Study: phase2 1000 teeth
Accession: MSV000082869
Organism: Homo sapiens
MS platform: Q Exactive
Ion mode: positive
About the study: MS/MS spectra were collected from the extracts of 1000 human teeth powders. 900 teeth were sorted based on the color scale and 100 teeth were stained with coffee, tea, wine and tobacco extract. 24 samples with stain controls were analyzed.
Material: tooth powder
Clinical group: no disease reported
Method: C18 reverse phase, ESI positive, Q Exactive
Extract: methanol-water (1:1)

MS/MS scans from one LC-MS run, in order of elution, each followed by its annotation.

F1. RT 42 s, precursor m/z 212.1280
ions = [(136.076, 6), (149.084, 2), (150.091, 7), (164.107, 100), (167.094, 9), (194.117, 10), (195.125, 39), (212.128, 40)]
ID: C11H18NO3+; most likely C11H17NO3 as [M+H]+. No structure assigned.
Structure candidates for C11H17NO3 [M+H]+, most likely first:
- N,N-bis(2-hydroxyethyl)-4-methylbenzeneamine oxide, Cc1ccc([N+]([O-])(CCO)CCO)cc1, p=23%
- 5-[bis(2-hydroxyethyl)amino]-2-methylphenol, Cc1ccc(N(CCO)CCO)cc1O, p=5%
- 2-[N-(2-hydroxyethyl)-3-methoxyanilino]ethanol, COc1cccc(N(CCO)CCO)c1, p=3%
- none of these, p=69%

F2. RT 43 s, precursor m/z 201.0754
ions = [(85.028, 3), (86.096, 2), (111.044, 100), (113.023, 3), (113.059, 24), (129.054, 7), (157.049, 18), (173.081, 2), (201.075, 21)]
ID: Fragment formulas: 157.049 C7H9O4+, 129.054 C6H9O3+, 113.059 C6H9O2+, 111.044 C6H7O2+. Composition C9H13O5+; not identified further.

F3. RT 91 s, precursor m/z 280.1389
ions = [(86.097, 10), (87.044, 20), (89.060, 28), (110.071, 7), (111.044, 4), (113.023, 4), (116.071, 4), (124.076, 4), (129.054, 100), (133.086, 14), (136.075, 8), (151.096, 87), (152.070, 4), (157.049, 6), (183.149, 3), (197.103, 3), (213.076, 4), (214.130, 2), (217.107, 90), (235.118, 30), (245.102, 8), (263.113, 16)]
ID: Tentative composition C11H22NO7+.

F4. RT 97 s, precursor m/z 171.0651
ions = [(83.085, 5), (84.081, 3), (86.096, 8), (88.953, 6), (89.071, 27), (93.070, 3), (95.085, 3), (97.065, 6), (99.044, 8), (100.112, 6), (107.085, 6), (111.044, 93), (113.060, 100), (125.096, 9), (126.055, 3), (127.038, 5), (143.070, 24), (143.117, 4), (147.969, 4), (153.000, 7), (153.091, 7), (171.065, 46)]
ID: Composition C8H11O4+; not identified further.

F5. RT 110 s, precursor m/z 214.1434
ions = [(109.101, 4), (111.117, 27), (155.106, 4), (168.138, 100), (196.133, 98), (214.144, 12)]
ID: Peaks explained: 196.133 C11H18NO2+, 168.138 C10H18NO+, 111.117 C8H15+, 109.101 C8H13+. C11H20NO3+; most likely C11H19NO3 as [M+H]+. No structure assigned.
Structure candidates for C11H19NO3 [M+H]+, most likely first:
- CNC(=O)C1CCC(C)(C(=O)O)C1(C)C, p=10%
- CNC(=O)C1(C)CCC(C(=O)O)C1(C)C, p=4%
- none of these, p=86%

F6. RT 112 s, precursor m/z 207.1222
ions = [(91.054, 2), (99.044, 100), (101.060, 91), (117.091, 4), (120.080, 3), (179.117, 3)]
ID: Fragment formulas: 101.060 C5H9O2+, 99.044 C5H7O2+. C9H19O5+; most likely C9H18O5 as [M+H]+. No structure assigned.

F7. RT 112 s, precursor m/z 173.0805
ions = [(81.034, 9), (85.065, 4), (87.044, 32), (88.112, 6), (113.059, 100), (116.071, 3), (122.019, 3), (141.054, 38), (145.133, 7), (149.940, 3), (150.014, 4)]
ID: Fragments: 141.054 C7H9O3+, 113.059 C6H9O2+, 87.044 C4H7O2+, 81.034 C5H5O+. Composition C8H13O4+; not identified further.

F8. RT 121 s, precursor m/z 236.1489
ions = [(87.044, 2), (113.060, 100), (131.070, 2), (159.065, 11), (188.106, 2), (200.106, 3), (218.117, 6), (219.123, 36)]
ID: Composition C10H22NO5+; not identified further.

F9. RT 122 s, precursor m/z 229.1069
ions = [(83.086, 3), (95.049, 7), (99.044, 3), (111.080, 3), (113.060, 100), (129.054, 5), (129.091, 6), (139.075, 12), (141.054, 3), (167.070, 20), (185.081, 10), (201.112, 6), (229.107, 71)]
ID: Main product ions: 167.070 C9H11O3+, 113.060 C6H9O2+. Composition C11H17O5+; not identified further.

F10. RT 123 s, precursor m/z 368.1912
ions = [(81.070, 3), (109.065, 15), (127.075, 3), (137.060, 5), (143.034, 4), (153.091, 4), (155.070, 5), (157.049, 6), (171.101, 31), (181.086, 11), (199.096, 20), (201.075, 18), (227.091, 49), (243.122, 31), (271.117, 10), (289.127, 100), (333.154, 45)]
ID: Fragments: 333.154 C15H25O8+, 289.127 C13H21O7+, 243.122 C12H19O5+, 201.075 C9H13O5+, 199.096 C10H15O4+, 171.101 C9H15O3+. C15H30NO9+; most likely C15H26O9 as [M+NH4]+. No structure assigned.

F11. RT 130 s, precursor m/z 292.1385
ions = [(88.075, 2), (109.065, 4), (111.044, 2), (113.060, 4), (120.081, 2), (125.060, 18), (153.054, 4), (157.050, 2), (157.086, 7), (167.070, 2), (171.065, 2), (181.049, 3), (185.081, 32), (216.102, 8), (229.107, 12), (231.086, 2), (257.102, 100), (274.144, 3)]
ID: Main product ions: 257.102 C12H17O6+, 229.107 C11H17O5+, 185.081 C9H13O4+, 125.060 C7H9O2+. C12H22NO7+; most likely C12H18O7 as [M+NH4]+. No structure assigned.

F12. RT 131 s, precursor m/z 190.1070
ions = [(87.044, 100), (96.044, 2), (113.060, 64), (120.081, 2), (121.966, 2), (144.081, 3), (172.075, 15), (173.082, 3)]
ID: Composition C8H16NO4+; not identified further.

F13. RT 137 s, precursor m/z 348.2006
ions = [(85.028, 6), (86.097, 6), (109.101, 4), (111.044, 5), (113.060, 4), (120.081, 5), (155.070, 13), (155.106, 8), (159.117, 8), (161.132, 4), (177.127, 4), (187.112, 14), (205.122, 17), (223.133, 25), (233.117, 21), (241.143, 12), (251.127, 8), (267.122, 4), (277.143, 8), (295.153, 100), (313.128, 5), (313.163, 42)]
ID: C16H30NO7+; most likely C16H26O7 as [M+NH4]+. No structure assigned.

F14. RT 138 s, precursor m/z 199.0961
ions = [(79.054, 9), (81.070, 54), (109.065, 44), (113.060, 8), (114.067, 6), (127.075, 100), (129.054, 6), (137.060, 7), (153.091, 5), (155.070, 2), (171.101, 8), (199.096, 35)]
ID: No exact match. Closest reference: 3,4-dimethoxy-5-hydroxybenzaldehyde, COC(=CO)C(=CCC=O)OC ([M+H]+ 173.0808), shifted by +26.0157 (+C2H2). (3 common, 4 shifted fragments) Ion C10H15O4+, neutral C10H14O4. Treat the relationship as a lead only.

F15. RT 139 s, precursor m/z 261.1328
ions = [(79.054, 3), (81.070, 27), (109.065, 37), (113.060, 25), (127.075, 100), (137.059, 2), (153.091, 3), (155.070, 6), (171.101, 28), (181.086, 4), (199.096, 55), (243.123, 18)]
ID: C12H21O6+; most likely C12H20O6 as [M+H]+. No structure assigned.

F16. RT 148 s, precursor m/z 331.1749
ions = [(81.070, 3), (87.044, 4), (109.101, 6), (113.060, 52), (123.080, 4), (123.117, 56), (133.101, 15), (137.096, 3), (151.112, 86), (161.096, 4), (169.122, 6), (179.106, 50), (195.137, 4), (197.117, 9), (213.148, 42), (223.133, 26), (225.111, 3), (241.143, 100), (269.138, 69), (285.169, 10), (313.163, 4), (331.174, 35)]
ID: Composition C16H27O7+; not identified further.

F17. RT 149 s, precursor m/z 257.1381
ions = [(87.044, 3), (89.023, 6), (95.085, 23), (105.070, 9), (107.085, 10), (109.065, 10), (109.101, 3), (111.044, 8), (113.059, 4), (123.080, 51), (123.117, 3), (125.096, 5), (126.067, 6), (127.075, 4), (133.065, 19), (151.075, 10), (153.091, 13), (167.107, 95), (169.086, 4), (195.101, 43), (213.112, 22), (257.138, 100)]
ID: Main product ions: 213.112 C11H17O4+, 195.101 C11H15O3+, 167.107 C10H15O2+, 133.065 C9H9O+, 123.080 C8H11O+, 95.085 C7H11+. Tentative composition C13H21O5+.

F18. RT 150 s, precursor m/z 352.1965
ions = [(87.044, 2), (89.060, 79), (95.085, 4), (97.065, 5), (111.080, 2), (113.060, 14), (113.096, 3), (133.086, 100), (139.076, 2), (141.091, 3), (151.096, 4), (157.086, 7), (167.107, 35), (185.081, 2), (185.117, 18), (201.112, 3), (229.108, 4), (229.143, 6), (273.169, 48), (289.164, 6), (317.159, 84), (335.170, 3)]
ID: Tentative composition C15H30NO8+.

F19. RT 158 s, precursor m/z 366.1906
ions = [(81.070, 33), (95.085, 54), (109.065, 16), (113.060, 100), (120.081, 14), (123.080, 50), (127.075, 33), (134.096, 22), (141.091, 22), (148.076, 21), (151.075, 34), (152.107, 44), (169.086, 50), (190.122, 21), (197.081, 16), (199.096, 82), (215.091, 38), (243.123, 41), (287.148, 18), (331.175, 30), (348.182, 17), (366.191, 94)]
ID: Fragment formulas: 199.096 C10H15O4+, 169.086 C9H13O3+, 152.107 C9H14NO+, 123.080 C8H11O+, 113.060 C6H9O2+, 95.085 C7H11+. C19H28NO6+; most likely C19H27NO6 as [M+H]+. No structure assigned.

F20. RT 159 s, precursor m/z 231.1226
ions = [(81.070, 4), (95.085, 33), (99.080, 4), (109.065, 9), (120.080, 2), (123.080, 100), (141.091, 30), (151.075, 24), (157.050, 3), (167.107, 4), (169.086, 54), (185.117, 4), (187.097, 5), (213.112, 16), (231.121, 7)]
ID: C11H19O5+; most likely C11H18O5 as [M+H]+. No structure assigned.
